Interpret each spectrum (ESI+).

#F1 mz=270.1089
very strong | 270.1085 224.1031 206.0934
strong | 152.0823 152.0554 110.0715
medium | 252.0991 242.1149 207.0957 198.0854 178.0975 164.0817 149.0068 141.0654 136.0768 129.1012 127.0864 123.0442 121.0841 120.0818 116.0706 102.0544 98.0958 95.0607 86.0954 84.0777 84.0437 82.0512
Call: Ion formula C11H16N3O5+; adduct and structure open. It comes off at 58 s.
Annotated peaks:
m/z 84.0437 C4H6NO+
m/z 95.0607 C5H7N2+
m/z 98.0958 C6H12N+
m/z 102.0544 C4H8NO2+
m/z 110.0715 C5H8N3+
m/z 116.0706 C5H10NO2+
m/z 123.0442 C7H7O2+
m/z 127.0864 C6H11N2O+
m/z 141.0654 C6H9N2O2+
m/z 152.0554 C4H10NO5+
m/z 152.0823 C7H10N3O+
m/z 164.0817 C8H10N3O+
m/z 178.0975 C9H12N3O+ (C2H4O4 lost)
m/z 206.0934 C10H12N3O2+ (CH2O2 + H2O lost)
m/z 224.1031 C10H14N3O3+ (CH2O2 lost)
m/z 242.1149 C10H16N3O4+ (CO lost)
m/z 252.0991 C11H14N3O4+ (H2O lost)
m/z 270.1085 C11H16N3O5+ precursor

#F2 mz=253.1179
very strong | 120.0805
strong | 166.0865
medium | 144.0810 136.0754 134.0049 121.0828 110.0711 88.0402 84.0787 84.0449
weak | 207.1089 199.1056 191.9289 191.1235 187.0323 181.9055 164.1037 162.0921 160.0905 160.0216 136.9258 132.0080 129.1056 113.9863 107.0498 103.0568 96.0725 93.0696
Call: Likely formula C12H16N2O4 ([M+H]+, ion C12H17N2O4+). It comes off at 101 s.
Annotated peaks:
m/z 84.0449 C4H6NO+
m/z 88.0402 C3H6NO2+
m/z 120.0805 C8H10N+
m/z 136.0754 C8H10NO+
m/z 144.0810 C10H10N+
m/z 166.0865 C9H12NO2+ (C3H5NO2 lost)

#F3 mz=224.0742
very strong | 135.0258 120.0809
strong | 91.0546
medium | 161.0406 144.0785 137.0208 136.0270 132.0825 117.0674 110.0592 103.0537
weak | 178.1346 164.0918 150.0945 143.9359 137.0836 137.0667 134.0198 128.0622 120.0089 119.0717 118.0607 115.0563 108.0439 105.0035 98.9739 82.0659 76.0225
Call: Likely formula C11H13NO2S ([M+H]+, ion C11H14NO2S+). It comes off at 156 s.
Candidates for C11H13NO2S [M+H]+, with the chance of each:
2-benzyl-1,3-thiazolidine-4-carboxylic acid, O=C(O)C1CSC(Cc2ccccc2)N1, p=48%
O=C(O)C(CS)N=CCc1ccccc1 (in silico), p=4%
something else, p=48%
Annotated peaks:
m/z 91.0546 C7H7+
m/z 103.0537 C8H7+
m/z 110.0592 C6H8NO+
m/z 120.0809 C8H10N+
m/z 135.0258 C8H7S+ (C3H7NO2 lost)

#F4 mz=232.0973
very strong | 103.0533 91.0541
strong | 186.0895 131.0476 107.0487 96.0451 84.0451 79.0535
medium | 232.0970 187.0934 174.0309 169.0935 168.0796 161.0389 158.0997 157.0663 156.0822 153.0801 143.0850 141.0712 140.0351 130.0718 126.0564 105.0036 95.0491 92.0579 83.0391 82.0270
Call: Ion formula C13H14NO3+; adduct and structure open. It comes off at 175 s.
Candidates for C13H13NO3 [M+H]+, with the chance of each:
3-(4-hydroxyphenyl)-2-pyrrol-1-ylpropanoic acid, O=C(O)C(Cc1ccc(O)cc1)n1cccc1, p=20%
something else, p=80%
Annotated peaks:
m/z 79.0535 C6H7+
m/z 84.0451 C4H6NO+
m/z 91.0541 C7H7+
m/z 95.0491 C6H7O+
m/z 96.0451 C5H6NO+
m/z 103.0533 C8H7+
m/z 107.0487 C7H7O+
m/z 140.0351 C6H6NO3+ (C7H8 lost)
m/z 143.0850 C11H11+ (C2H3NO3 lost)
m/z 232.0970 C13H14NO3+ precursor

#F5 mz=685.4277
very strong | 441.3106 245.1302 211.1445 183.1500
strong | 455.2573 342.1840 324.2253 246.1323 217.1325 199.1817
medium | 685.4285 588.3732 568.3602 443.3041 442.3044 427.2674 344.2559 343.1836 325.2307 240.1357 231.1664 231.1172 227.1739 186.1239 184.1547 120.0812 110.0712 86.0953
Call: Likely formula C36H56N6O7 ([M+H]+, ion C36H57N6O7+). Class: Polypeptides. It comes off at 200 s.
Candidates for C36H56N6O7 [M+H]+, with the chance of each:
CCC(C)C(NC(=O)C(NC(=O)C1CCCN1C(=O)C(Cc1ccccc1)NC(=O)C1CCCN1)C(C)CC)C(=O)NC(C(=O)O)C(C)C, p=13%
CCC(C)C(NC(=O)C1CCCN1C(=O)C(Cc1ccccc1)NC(=O)C1CCCN1)C(=O)NC(CC(C)C)C(=O)NC(C(=O)O)C(C)C (in silico), p=3%
something else, p=84%
Annotated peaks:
m/z 110.0712 C5H8N3+
m/z 120.0812 C8H10N+
m/z 183.1500 C10H19N2O+
m/z 186.1239 C8H16N3O2+
m/z 211.1445 C11H19N2O2+
m/z 231.1172 C18H15+
m/z 342.1840 C24H24NO+
m/z 343.1836 C14H25N5O5+•
m/z 441.3106 C27H41N2O3+
m/z 588.3732 C31H50N5O6+ (C5H7NO lost)
m/z 685.4285 C36H57N6O7+ precursor

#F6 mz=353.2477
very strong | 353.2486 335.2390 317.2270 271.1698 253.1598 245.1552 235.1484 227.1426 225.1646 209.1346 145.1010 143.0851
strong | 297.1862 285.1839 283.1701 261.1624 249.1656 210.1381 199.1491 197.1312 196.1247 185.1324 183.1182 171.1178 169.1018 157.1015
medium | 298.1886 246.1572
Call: Ion formula C24H33O2+; adduct and structure open. It comes off at 266 s.
Annotated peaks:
m/z 143.0851 C11H11+
m/z 145.1010 C11H13+
m/z 157.1015 C12H13+
m/z 169.1018 C13H13+
m/z 185.1324 C14H17+
m/z 196.1247 C15H16+•
m/z 199.1491 C15H19+
m/z 225.1646 C17H21+
m/z 227.1426 C16H19O+
m/z 235.1484 C18H19+
m/z 253.1598 C18H21O+
m/z 271.1698 C18H23O2+ (C6H10 lost)
m/z 283.1701 C19H23O2+ (C5H10 lost)
m/z 285.1839 C19H25O2+ (C5H8 lost)
m/z 297.1862 C20H25O2+ (C4H8 lost)
m/z 317.2270 C24H29+ (2 H2O lost)
m/z 353.2486 C24H33O2+ precursor

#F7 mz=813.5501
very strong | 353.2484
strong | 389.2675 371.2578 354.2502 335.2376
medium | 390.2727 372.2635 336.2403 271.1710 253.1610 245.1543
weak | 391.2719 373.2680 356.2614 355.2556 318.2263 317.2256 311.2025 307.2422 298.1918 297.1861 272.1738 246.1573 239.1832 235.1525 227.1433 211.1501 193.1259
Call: Ion formula C48H77O10+; adduct and structure open. Class: Steroids and steroid derivatives. It comes off at 267 s.
Annotated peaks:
m/z 245.1543 C16H21O2+
m/z 317.2256 C24H29+
m/z 335.2376 C24H31O+
m/z 353.2484 C24H33O2+
m/z 371.2578 C24H35O3+
m/z 389.2675 C24H37O4+

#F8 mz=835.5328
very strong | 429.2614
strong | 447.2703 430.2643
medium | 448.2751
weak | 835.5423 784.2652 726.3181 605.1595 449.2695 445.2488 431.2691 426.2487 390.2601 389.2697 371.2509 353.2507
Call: Ion formula C48H76NaO10+; adduct and structure open. It comes off at 267 s.

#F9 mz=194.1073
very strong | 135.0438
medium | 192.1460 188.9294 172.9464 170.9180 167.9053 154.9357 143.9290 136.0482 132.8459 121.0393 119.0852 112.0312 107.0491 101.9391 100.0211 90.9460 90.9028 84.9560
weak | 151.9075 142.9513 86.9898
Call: Unknown. It comes off at 346 s.

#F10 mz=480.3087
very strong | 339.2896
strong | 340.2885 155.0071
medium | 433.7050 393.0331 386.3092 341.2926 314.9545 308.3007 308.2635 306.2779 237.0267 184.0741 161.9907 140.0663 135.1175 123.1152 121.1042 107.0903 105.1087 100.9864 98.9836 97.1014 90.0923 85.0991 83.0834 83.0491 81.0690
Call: Ion formula C23H47NO7P+; adduct and structure open. It comes off at 379 s.
Annotated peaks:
m/z 81.0690 C6H9+
m/z 83.0491 C5H7O+
m/z 90.0923 C4H12NO+
m/z 97.1014 C7H13+
m/z 98.9836 H4O4P+
m/z 100.9864 C3HO4+
m/z 135.1175 C10H15+
m/z 184.0741 C5H15NO4P+
m/z 306.2779 C20H36NO+
m/z 339.2896 C21H39O3+

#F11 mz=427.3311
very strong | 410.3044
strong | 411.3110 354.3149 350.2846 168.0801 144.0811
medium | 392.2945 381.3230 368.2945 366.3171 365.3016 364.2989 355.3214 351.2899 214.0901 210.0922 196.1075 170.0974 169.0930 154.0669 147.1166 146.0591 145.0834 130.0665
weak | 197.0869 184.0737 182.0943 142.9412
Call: Likely formula C27H42N2O2 ([M+H]+, ion C27H43N2O2+). It comes off at 386 s.
Candidates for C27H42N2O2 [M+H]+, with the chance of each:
CCCCCCCCCCCCCCCC1NC(C(=O)O)Cc2c1[nH]c1ccccc21 (in silico), p=21%
something else, p=79%
Annotated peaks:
m/z 144.0811 C10H10N+
m/z 146.0591 C9H8NO+
m/z 147.1166 C11H15+
m/z 168.0801 C12H10N+
m/z 210.0922 C14H12NO+
m/z 350.2846 C25H36N+ (C2H7NO2 lost)
m/z 354.3149 C25H40N+ (C2H3NO2 lost)
m/z 355.3214 C25H41N+•
m/z 364.2989 C26H38N+ (CH5NO2 lost)
m/z 366.3171 C26H40N+ (CH3NO2 lost)
m/z 368.2945 C25H38NO+ (C2H5NO lost)
m/z 392.2945 C27H38NO+ (H2O + NH3 lost)
m/z 410.3044 C27H40NO2+ (NH3 lost)
m/z 411.3110 C27H41NO2+•

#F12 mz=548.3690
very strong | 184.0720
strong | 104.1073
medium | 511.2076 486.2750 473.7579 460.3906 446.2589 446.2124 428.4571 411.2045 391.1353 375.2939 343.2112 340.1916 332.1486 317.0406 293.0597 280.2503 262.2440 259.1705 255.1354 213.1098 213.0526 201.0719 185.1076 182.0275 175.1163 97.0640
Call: LPC 20:2, C28H54NO7P, [M+H]+; lysophosphatidylcholine by its class-specific fragments. It comes off at 387 s.
Annotated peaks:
m/z 97.0640 C6H9O+
m/z 104.1073 C5H14NO+
m/z 184.0720 C9H12O4+•
m/z 213.0526 C6H14O6P+
m/z 255.1354 C10H24O5P+
m/z 259.1705 C17H23O2+
m/z 460.3906 C26H55NO3P+ (C2O4 lost)

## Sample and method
Sample origin: Flavonifractor plautii
Mass spectrometer: maXis
Preparation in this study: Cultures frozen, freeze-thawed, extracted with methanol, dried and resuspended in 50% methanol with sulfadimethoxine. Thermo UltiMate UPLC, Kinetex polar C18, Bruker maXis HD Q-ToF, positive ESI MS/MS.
Run details: extract: methanol; method: polar C18 reverse phase, positive ESI, maXis Q-ToF; medium: fecal culture medium with bile salts; strain: Clostridium orbiscindens 1_3_50AFAA; material: bacterial culture; time: 72 h anaerobic incubation
Dataset: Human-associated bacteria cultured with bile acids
